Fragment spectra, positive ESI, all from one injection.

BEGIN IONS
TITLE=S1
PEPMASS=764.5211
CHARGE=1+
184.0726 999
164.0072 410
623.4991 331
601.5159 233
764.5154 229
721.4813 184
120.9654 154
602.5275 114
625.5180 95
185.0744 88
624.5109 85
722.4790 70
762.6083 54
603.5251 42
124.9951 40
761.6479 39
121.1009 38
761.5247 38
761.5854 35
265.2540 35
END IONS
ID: Fragment formulas: 721.4813 C39H71NaO8P+, 601.5159 C37H70NaO4+. The ion is C41H76NNaO8P+. Confidence 0.98. Observed at 10.0 min.

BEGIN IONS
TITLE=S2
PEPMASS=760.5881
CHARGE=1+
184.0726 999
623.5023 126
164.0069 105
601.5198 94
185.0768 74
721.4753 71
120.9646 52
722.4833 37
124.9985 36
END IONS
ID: Lipid: PC 34:1 (C42H82NO8P, [M+H]+). Observed at 10.1 min.

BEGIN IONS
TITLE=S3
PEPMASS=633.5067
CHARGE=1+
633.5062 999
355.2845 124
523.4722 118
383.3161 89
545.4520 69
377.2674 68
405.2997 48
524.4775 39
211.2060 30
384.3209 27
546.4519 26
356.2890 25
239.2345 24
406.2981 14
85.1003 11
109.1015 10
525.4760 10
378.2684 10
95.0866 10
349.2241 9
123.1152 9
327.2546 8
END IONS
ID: C37H70NaO6+; most likely C37H70O6 as [M+Na]+. No structure assigned. Confidence 1.00. Observed at 10.3 min.

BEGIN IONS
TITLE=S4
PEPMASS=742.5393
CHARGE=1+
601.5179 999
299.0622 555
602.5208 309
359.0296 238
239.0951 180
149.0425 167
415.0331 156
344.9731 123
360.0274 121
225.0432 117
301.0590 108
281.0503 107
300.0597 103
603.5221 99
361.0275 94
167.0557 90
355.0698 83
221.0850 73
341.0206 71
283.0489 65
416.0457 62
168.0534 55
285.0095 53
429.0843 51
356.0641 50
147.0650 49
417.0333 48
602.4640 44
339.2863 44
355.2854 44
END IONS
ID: Peaks explained: 601.5179 C39H69O4+, 355.2854 C21H39O4+, 147.0650 C6H11O4+. phosphatidylethanolamine; PE 36:3; C41H76NO8P; [M+H]+. Only the total of carbons and double bonds is known. Observed at 10.4 min.

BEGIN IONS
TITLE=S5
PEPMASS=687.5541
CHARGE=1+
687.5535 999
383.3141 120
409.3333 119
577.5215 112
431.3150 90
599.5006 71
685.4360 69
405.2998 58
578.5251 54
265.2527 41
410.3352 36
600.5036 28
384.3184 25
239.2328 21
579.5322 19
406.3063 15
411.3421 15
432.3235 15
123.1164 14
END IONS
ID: Main product ions: 599.5006 C37H68NaO4+, 577.5215 C37H69O4+, 431.3150 C25H44NaO4+, 409.3333 C25H45O4+, 405.2998 C25H41O4+, 265.2527 C18H33O+. C41H76NaO6+; most likely C41H76O6 as [M+Na]+. No structure assigned. Confidence 0.99. Observed at 12.4 min.

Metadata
Instrument: maXis
Study design: Metabolite profiling of commercial and homemade yogurts, milk with yogurt culture, and organic milk from a food metabolomics class project. Samples differ by product type and brand, with a few runs of solvent blanks and standards.
Run details: run type: blank; method: C18 reverse phase, positive ESI, maXis Impact
Data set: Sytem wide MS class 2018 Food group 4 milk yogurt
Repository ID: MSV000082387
